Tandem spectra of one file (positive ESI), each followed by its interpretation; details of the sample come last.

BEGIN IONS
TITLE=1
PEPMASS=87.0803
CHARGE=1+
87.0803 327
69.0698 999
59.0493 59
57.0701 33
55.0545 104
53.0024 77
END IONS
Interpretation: Likely formula C5H10O ([M+H]+, ion C5H11O+). Estimated probability 0.99. Eluted at 362 s. Energy setting: 60.
Chance of each structure for C5H10O [M+H]+: Cyclopentanol, OC1CCCC1 (0.25); 2-Methyltetrahydrofuran, CC1CCCO1 (0.05); Isoprenol, C=C(C)CCO (0.04); Tetrahydropyran, C1CCOCC1 (0.03); something else (0.63)
Peak assignments: 55.0545 = C4H7+; 59.0493 = C3H7O+; 69.0698 = C5H9+; 87.0803 = C5H11O+ (precursor)

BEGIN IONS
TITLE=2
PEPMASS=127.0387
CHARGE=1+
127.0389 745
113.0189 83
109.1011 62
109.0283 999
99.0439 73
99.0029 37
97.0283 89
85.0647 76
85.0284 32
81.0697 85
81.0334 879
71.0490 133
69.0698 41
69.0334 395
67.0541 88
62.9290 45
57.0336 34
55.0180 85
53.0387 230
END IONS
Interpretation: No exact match. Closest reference: 3,4-dihydroxyphenylglycol, OCC(O)c1ccc(O)c(O)c1 ([M+H-H2O]+ 153.0546), shifted by -26.0157 (-C2H2). That gives C6H7O3+. The scaffold is a hypothesis. Eluted at 363 s. Energy setting: 60.
Peak assignments: 53.0387 = C4H5+; 57.0336 = C3H5O+; 69.0334 = C4H5O+; 71.0490 = C4H7O+; 81.0334 = C5H5O+; 85.0284 = C4H5O2+; 97.0283 = C5H5O2+; 99.0439 = C5H7O2+; 109.0283 = C6H5O2+; 127.0389 = C6H7O3+ (precursor)

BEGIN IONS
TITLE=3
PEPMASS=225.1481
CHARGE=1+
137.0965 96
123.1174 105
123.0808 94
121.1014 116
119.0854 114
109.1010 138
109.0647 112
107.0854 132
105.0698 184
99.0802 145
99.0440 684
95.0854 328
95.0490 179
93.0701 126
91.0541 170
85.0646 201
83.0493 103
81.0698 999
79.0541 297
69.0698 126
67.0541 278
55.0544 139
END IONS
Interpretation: The ion is C13H21O3+. Estimated probability 1.00. Eluted at 365 s. Energy setting: 60.
Peak assignments: 55.0544 = C4H7+; 67.0541 = C5H7+; 69.0698 = C5H9+; 79.0541 = C6H7+; 81.0698 = C6H9+; 83.0493 = C5H7O+; 85.0646 = C5H9O+; 91.0541 = C7H7+; 93.0701 = C7H9+; 95.0490 = C6H7O+; 95.0854 = C7H11+; 99.0440 = C5H7O2+; 99.0802 = C6H11O+; 105.0698 = C8H9+; 107.0854 = C8H11+; 109.0647 = C7H9O+; 109.1010 = C8H13+; 119.0854 = C9H11+; 121.1014 = C9H13+; 123.0808 = C8H11O+; 123.1174 = C9H15+; 137.0965 = C9H13O+

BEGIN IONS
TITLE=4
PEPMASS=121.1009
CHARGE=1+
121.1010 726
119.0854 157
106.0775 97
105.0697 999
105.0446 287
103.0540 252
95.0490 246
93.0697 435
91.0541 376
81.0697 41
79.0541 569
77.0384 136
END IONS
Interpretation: The ion is C9H13+. Class: Benzene and substituted derivatives. Estimated probability 1.00. Eluted at 368 s. Energy setting: 60.
Peak assignments: 77.0384 = C6H5+; 79.0541 = C6H7+; 81.0697 = C6H9+; 91.0541 = C7H7+; 93.0697 = C7H9+; 105.0697 = C8H9+; 121.1010 = C9H13+ (precursor)

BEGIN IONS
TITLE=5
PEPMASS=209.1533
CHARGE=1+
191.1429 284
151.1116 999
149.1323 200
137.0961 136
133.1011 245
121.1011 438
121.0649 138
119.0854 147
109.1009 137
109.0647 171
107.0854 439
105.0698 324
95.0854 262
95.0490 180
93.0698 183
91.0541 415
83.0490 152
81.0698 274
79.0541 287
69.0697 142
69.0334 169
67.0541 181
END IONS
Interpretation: The ion is C13H21O2+. Estimated probability 1.00. Eluted at 369 s. Energy setting: 60.
Peak assignments: 67.0541 = C5H7+; 69.0334 = C4H5O+; 69.0697 = C5H9+; 79.0541 = C6H7+; 81.0698 = C6H9+; 83.0490 = C5H7O+; 91.0541 = C7H7+; 93.0698 = C7H9+; 95.0490 = C6H7O+; 95.0854 = C7H11+; 105.0698 = C8H9+; 107.0854 = C8H11+; 109.0647 = C7H9O+; 109.1009 = C8H13+; 119.0854 = C9H11+; 121.0649 = C8H9O+; 121.1011 = C9H13+; 133.1011 = C10H13+; 137.0961 = C9H13O+; 149.1323 = C11H17+; 151.1116 = C10H15O+; 191.1429 = C13H19O+

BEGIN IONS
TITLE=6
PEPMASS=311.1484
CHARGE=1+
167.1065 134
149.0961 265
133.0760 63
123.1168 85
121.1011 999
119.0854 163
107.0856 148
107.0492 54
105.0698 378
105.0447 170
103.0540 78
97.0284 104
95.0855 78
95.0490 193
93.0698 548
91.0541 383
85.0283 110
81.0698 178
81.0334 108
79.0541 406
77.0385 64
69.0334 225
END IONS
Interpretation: The ion is C16H23O6+. Estimated probability 0.99. Eluted at 373 s. Energy setting: 60.
Peak assignments: 69.0334 = C4H5O+; 77.0385 = C6H5+; 79.0541 = C6H7+; 81.0334 = C5H5O+; 81.0698 = C6H9+; 85.0283 = C4H5O2+; 91.0541 = C7H7+; 93.0698 = C7H9+; 95.0490 = C6H7O+; 95.0855 = C7H11+; 97.0284 = C5H5O2+; 103.0540 = C8H7+; 105.0698 = C8H9+; 107.0856 = C8H11+; 119.0854 = C9H11+; 121.1011 = C9H13+; 123.1168 = C9H15+; 149.0961 = C10H13O+; 167.1065 = C10H15O2+

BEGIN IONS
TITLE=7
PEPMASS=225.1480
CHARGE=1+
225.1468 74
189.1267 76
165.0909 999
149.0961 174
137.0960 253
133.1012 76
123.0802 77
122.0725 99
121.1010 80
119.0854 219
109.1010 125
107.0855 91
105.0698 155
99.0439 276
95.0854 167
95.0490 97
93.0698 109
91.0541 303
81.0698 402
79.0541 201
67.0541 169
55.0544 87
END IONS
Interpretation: The ion is C13H21O3+. Estimated probability 1.00. Eluted at 373 s. Energy setting: 60.
Peak assignments: 55.0544 = C4H7+; 67.0541 = C5H7+; 79.0541 = C6H7+; 81.0698 = C6H9+; 91.0541 = C7H7+; 93.0698 = C7H9+; 95.0490 = C6H7O+; 95.0854 = C7H11+; 99.0439 = C5H7O2+; 105.0698 = C8H9+; 107.0855 = C8H11+; 109.1010 = C8H13+; 119.0854 = C9H11+; 121.1010 = C9H13+; 123.0802 = C8H11O+; 133.1012 = C10H13+; 137.0960 = C9H13O+; 149.0961 = C10H13O+; 165.0909 = C10H13O2+; 189.1267 = C13H17O+; 225.1468 = C13H21O3+ (precursor)

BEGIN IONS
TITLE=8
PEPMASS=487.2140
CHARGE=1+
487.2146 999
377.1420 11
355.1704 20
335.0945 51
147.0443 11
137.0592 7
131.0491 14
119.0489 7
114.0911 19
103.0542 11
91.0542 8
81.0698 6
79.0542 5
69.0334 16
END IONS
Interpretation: Likely formula C21H36O11 ([M+Na]+, ion C21H36NaO11+). Estimated probability 0.97. Eluted at 374 s. Energy setting: 60.
Peak assignments: 69.0334 = C4H5O+; 79.0542 = C6H7+; 81.0698 = C6H9+; 91.0542 = C7H7+; 103.0542 = C8H7+; 119.0489 = C8H7O+; 131.0491 = C9H7O+; 137.0592 = C8H9O2+; 147.0443 = C9H7O2+; 335.0945 = C11H20NaO10+; 377.1420 = C14H26NaO10+; 487.2146 = C21H36NaO11+ (precursor)

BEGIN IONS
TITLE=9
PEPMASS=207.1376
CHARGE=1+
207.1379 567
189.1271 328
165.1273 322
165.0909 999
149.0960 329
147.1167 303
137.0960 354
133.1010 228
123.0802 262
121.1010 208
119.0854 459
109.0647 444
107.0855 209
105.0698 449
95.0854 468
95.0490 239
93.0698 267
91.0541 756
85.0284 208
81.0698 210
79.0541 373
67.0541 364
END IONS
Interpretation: The ion is C13H19O2+. Estimated probability 1.00. Eluted at 374 s. Energy setting: 60.
Peak assignments: 67.0541 = C5H7+; 79.0541 = C6H7+; 81.0698 = C6H9+; 85.0284 = C4H5O2+; 91.0541 = C7H7+; 93.0698 = C7H9+; 95.0490 = C6H7O+; 95.0854 = C7H11+; 105.0698 = C8H9+; 107.0855 = C8H11+; 109.0647 = C7H9O+; 119.0854 = C9H11+; 121.1010 = C9H13+; 123.0802 = C8H11O+; 133.1010 = C10H13+; 137.0960 = C9H13O+; 147.1167 = C11H15+; 149.0960 = C10H13O+; 165.0909 = C10H13O2+; 165.1273 = C11H17O+; 189.1271 = C13H17O+; 207.1379 = C13H19O2+ (precursor)

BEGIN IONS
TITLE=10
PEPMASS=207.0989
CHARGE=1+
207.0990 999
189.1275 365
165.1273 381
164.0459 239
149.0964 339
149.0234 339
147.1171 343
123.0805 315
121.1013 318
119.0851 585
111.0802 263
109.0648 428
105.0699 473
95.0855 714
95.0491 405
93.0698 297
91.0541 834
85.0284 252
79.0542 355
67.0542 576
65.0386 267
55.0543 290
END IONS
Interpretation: The ion is C10H16NaO3+. Another ion of the same compound would help confirm this. Estimated probability 0.98. Eluted at 376 s. Energy setting: 60.
Peak assignments: 55.0543 = C4H7+; 65.0386 = C5H5+; 67.0542 = C5H7+; 79.0542 = C6H7+; 85.0284 = C4H5O2+; 91.0541 = C7H7+; 93.0698 = C7H9+; 95.0491 = C6H7O+; 95.0855 = C7H11+; 105.0699 = C8H9+; 109.0648 = C7H9O+; 111.0802 = C7H11O+; 119.0851 = C9H11+; 121.1013 = C9H13+; 123.0805 = C8H11O+; 149.0964 = C10H13O+; 207.0990 = C10H16NaO3+ (precursor)

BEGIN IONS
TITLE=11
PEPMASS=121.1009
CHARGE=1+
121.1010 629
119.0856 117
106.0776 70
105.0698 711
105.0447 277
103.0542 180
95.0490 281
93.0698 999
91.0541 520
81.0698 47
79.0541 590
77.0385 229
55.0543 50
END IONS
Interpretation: The ion is C9H13+. Estimated probability 1.00. Eluted at 377 s. Energy setting: 60.
Chance of each structure for C9H14O [M+H-H2O]+: 2-methylocta-3,5,7-trien-2-ol, C=CC=CC=CC(C)(C)O (0.05); nona-3,5,7-trien-2-ol, CC=CC=CC=CC(C)O (0.05); 2,6-dimethylhept-5-en-3-yn-2-ol, CC(C)=CC#CC(C)(C)O (0.04); something else (0.86)
Peak assignments: 55.0543 = C4H7+; 77.0385 = C6H5+; 79.0541 = C6H7+; 81.0698 = C6H9+; 91.0541 = C7H7+; 93.0698 = C7H9+; 105.0698 = C8H9+; 121.1010 = C9H13+ (precursor)

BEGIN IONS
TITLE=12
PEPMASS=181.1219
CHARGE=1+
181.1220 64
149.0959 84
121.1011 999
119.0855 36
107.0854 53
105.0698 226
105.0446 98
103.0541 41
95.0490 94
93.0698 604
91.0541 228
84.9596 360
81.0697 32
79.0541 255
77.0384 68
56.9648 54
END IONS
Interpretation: The ion is C11H17O2+. Estimated probability 1.00. Eluted at 377 s. Energy setting: 60.
Peak assignments: 77.0384 = C6H5+; 79.0541 = C6H7+; 91.0541 = C7H7+; 93.0698 = C7H9+; 95.0490 = C6H7O+; 103.0541 = C8H7+; 105.0698 = C8H9+; 107.0854 = C8H11+; 121.1011 = C9H13+; 149.0959 = C10H13O+; 181.1220 = C11H17O2+ (precursor)

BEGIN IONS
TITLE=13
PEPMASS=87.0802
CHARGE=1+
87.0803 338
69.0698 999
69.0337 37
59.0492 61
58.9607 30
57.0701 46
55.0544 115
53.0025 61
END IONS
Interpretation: Likely formula C5H10O ([M+H]+, ion C5H11O+). Estimated probability 0.99. Eluted at 381 s. Energy setting: 60.
Chance of each structure for C5H10O [M+H]+: Cyclopentanol, OC1CCCC1 (0.25); 2-Methyltetrahydrofuran, CC1CCCO1 (0.05); Isoprenol, C=C(C)CCO (0.04); Tetrahydropyran, C1CCOCC1 (0.03); something else (0.63)
Peak assignments: 55.0544 = C4H7+; 57.0701 = C4H9+; 59.0492 = C3H7O+; 69.0698 = C5H9+; 87.0803 = C5H11O+ (precursor)

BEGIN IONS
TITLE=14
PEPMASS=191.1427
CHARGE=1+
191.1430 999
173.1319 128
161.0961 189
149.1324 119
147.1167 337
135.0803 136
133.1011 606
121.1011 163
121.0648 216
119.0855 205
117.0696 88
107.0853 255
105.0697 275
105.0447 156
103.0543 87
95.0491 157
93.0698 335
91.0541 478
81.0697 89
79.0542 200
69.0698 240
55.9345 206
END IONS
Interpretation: The ion is C13H19O+. Estimated probability 1.00. Eluted at 381 s. Energy setting: 60.
Peak assignments: 69.0698 = C5H9+; 79.0542 = C6H7+; 81.0697 = C6H9+; 91.0541 = C7H7+; 93.0698 = C7H9+; 95.0491 = C6H7O+; 103.0543 = C8H7+; 105.0697 = C8H9+; 107.0853 = C8H11+; 117.0696 = C9H9+; 119.0855 = C9H11+; 121.0648 = C8H9O+; 121.1011 = C9H13+; 133.1011 = C10H13+; 135.0803 = C9H11O+; 147.1167 = C11H15+; 149.1324 = C11H17+; 161.0961 = C11H13O+; 173.1319 = C13H17+; 191.1430 = C13H19O+ (precursor)

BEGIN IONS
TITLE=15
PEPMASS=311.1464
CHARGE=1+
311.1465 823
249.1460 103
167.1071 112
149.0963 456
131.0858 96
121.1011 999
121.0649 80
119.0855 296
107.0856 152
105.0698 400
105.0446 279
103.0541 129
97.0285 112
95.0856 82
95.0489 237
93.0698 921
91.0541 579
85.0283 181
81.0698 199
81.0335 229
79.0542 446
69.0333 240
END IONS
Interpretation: Likely formula C14H24O6 ([M+Na]+, ion C14H24NaO6+). Another ion of the same compound would help confirm this. Estimated probability 0.91. Eluted at 382 s. Energy setting: 60.
Peak assignments: 69.0333 = C4H5O+; 79.0542 = C6H7+; 81.0335 = C5H5O+; 81.0698 = C6H9+; 85.0283 = C4H5O2+; 91.0541 = C7H7+; 93.0698 = C7H9+; 95.0489 = C6H7O+; 95.0856 = C7H11+; 97.0285 = C5H5O2+; 103.0541 = C8H7+; 105.0698 = C8H9+; 107.0856 = C8H11+; 119.0855 = C9H11+; 121.0649 = C8H9O+; 121.1011 = C9H13+; 131.0858 = C10H11+; 149.0963 = C10H13O+; 167.1071 = C10H15O2+; 249.1460 = C13H22NaO3+; 311.1465 = C14H24NaO6+ (precursor)

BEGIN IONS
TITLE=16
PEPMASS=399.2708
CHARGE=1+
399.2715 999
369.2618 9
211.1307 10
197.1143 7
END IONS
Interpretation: The ion is C20H40NaO6+. Estimated probability 0.92. Eluted at 382 s. Energy setting: 60.
Peak assignments: 197.1143 = C9H18NaO3+; 211.1307 = C10H20NaO3+; 369.2618 = C19H38NaO5+; 399.2715 = C20H40NaO6+ (precursor)

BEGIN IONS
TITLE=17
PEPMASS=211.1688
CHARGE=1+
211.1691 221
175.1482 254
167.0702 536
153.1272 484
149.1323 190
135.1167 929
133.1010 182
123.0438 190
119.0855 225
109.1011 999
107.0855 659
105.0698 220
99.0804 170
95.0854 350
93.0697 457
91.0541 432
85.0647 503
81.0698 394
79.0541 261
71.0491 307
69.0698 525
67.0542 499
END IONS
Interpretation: Likely formula C13H22O2 ([M+H]+, ion C13H23O2+). Estimated probability 0.79. Eluted at 383 s. Energy setting: 60.
Peak assignments: 67.0542 = C5H7+; 69.0698 = C5H9+; 71.0491 = C4H7O+; 79.0541 = C6H7+; 81.0698 = C6H9+; 85.0647 = C5H9O+; 91.0541 = C7H7+; 93.0697 = C7H9+; 95.0854 = C7H11+; 99.0804 = C6H11O+; 105.0698 = C8H9+; 107.0855 = C8H11+; 109.1011 = C8H13+; 133.1010 = C10H13+; 135.1167 = C10H15+; 149.1323 = C11H17+; 153.1272 = C10H17O+; 175.1482 = C13H19+; 211.1691 = C13H23O2+ (precursor)

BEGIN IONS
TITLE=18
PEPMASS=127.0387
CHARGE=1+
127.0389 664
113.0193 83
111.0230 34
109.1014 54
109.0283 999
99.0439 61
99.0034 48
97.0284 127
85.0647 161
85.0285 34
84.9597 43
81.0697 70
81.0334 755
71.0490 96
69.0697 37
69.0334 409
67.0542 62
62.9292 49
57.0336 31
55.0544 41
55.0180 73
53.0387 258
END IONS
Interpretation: The ion is C6H7O3+. Class: Organooxygen compounds. Estimated probability 1.00. Eluted at 385 s. Energy setting: 60.
Peak assignments: 53.0387 = C4H5+; 55.0180 = C3H3O+; 55.0544 = C4H7+; 69.0334 = C4H5O+; 71.0490 = C4H7O+; 81.0334 = C5H5O+; 97.0284 = C5H5O2+; 99.0439 = C5H7O2+; 109.0283 = C6H5O2+; 127.0389 = C6H7O3+ (precursor)

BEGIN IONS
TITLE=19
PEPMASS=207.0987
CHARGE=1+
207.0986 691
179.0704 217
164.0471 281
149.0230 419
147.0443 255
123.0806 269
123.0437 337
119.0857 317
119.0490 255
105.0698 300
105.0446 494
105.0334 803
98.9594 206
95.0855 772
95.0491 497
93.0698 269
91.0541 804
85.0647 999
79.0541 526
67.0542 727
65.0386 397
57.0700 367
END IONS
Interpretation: The ion is C10H16NaO3+. Another ion of the same compound would help confirm this. Estimated probability 0.98. Eluted at 385 s. Energy setting: 60.
Peak assignments: 57.0700 = C4H9+; 65.0386 = C5H5+; 67.0542 = C5H7+; 79.0541 = C6H7+; 85.0647 = C5H9O+; 91.0541 = C7H7+; 93.0698 = C7H9+; 95.0491 = C6H7O+; 95.0855 = C7H11+; 105.0334 = C7H5O+; 105.0698 = C8H9+; 119.0490 = C8H7O+; 119.0857 = C9H11+; 123.0437 = C7H7O2+; 123.0806 = C8H11O+; 207.0986 = C10H16NaO3+ (precursor)

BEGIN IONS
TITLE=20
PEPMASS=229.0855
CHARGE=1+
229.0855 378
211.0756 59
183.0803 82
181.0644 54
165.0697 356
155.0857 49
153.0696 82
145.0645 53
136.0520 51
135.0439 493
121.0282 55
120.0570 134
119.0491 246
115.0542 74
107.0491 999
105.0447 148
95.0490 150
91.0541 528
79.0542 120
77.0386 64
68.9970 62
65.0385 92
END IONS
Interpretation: Likely formula C14H12O3 ([M+H]+, ion C14H13O3+). Class: Stilbenes. Estimated probability 0.98. Eluted at 386 s. Energy setting: 60.
Chance of each structure for C14H12O3 [M+H]+: Resveratrol, Oc1ccc(C=Cc2cc(O)cc(O)c2)cc1 (0.29); 3-[(E)-2-(3-hydroxyphenyl)ethenyl]benzene-1,2-diol, Oc1cccc(C=Cc2cccc(O)c2O)c1 (0.08); 4-[(E)-2-(4-hydroxyphenyl)ethenyl]benzene-1,2-diol, Oc1ccc(C=Cc2ccc(O)c(O)c2)cc1 (0.07); something else (0.56)
Peak assignments: 65.0385 = C5H5+; 68.9970 = C3HO2+; 77.0386 = C6H5+; 79.0542 = C6H7+; 91.0541 = C7H7+; 95.0490 = C6H7O+; 107.0491 = C7H7O+; 115.0542 = C9H7+; 119.0491 = C8H7O+; 120.0570 = C8H8O+•; 121.0282 = C7H5O2+; 135.0439 = C8H7O2+; 145.0645 = C10H9O+; 153.0696 = C12H9+; 155.0857 = C12H11+; 165.0697 = C13H9+; 181.0644 = C13H9O+; 183.0803 = C13H11O+; 211.0756 = C14H11O2+; 229.0855 = C14H13O3+ (precursor)

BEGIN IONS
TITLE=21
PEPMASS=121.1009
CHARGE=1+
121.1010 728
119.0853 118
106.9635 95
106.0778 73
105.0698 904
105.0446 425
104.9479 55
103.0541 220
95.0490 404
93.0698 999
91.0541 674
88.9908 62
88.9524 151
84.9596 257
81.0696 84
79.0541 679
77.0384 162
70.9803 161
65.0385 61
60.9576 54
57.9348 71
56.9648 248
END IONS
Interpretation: The ion is C9H13+. Estimated probability 1.00. Eluted at 386 s. Energy setting: 60.
Chance of each structure for C9H14O [M+H-H2O]+: 2-methylocta-3,5,7-trien-2-ol, C=CC=CC=CC(C)(C)O (0.05); nona-3,5,7-trien-2-ol, CC=CC=CC=CC(C)O (0.05); 2,6-dimethylhept-5-en-3-yn-2-ol, CC(C)=CC#CC(C)(C)O (0.04); something else (0.86)
Peak assignments: 65.0385 = C5H5+; 77.0384 = C6H5+; 79.0541 = C6H7+; 81.0696 = C6H9+; 91.0541 = C7H7+; 93.0698 = C7H9+; 105.0698 = C8H9+; 121.1010 = C9H13+ (precursor)

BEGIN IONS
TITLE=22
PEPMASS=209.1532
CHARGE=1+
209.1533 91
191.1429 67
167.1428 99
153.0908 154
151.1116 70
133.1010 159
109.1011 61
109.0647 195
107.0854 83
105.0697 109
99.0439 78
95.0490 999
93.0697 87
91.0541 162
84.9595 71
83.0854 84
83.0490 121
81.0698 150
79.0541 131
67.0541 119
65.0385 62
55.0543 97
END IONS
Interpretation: The ion is C13H21O2+. Estimated probability 1.00. Eluted at 386 s. Energy setting: 60.
Peak assignments: 55.0543 = C4H7+; 65.0385 = C5H5+; 67.0541 = C5H7+; 79.0541 = C6H7+; 81.0698 = C6H9+; 83.0490 = C5H7O+; 83.0854 = C6H11+; 91.0541 = C7H7+; 93.0697 = C7H9+; 95.0490 = C6H7O+; 99.0439 = C5H7O2+; 105.0697 = C8H9+; 107.0854 = C8H11+; 109.0647 = C7H9O+; 109.1011 = C8H13+; 133.1010 = C10H13+; 151.1116 = C10H15O+; 153.0908 = C9H13O2+; 167.1428 = C11H19O+; 191.1429 = C13H19O+; 209.1533 = C13H21O2+ (precursor)

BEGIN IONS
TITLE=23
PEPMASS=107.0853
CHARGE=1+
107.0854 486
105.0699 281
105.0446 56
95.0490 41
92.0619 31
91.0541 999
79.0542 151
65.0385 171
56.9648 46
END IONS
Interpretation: The ion is C8H11+. Estimated probability 1.00. Eluted at 387 s. Energy setting: 60.
Peak assignments: 65.0385 = C5H5+; 79.0542 = C6H7+; 91.0541 = C7H7+; 107.0854 = C8H11+ (precursor)

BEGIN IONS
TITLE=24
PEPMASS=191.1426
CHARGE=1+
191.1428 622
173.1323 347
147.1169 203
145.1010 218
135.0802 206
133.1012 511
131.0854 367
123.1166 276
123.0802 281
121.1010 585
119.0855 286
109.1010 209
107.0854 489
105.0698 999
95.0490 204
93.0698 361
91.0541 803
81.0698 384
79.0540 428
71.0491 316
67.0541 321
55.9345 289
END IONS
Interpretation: The ion is C13H19O+. Estimated probability 1.00. Eluted at 390 s. Energy setting: 60.
Peak assignments: 67.0541 = C5H7+; 71.0491 = C4H7O+; 79.0540 = C6H7+; 81.0698 = C6H9+; 91.0541 = C7H7+; 93.0698 = C7H9+; 95.0490 = C6H7O+; 105.0698 = C8H9+; 107.0854 = C8H11+; 109.1010 = C8H13+; 119.0855 = C9H11+; 121.1010 = C9H13+; 123.0802 = C8H11O+; 123.1166 = C9H15+; 131.0854 = C10H11+; 133.1012 = C10H13+; 135.0802 = C9H11O+; 145.1010 = C11H13+; 147.1169 = C11H15+; 173.1323 = C13H17+; 191.1428 = C13H19O+ (precursor)

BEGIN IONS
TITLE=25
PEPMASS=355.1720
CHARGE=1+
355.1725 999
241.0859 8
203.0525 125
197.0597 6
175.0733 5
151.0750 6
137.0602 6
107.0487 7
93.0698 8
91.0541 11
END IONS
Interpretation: Likely formula C16H28O7 ([M+Na]+, ion C16H28NaO7+). Estimated probability 0.93. Eluted at 390 s. Energy setting: 60.
Peak assignments: 91.0541 = C7H7+; 93.0698 = C7H9+; 107.0487 = C7H7O+; 137.0602 = C8H9O2+; 151.0750 = C9H11O2+; 175.0733 = C9H12NaO2+; 203.0525 = C6H12NaO6+; 355.1725 = C16H28NaO7+ (precursor)

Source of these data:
MS platform: Thermo Q Exactive Orbitrap
Sample metadata: run type: pooled QC; method: positive mode; material: Plant; chromatography: Reversed phase; ACQUITY UPLC BEH C18 (100 x 2.1mm,1.7um)
Dataset: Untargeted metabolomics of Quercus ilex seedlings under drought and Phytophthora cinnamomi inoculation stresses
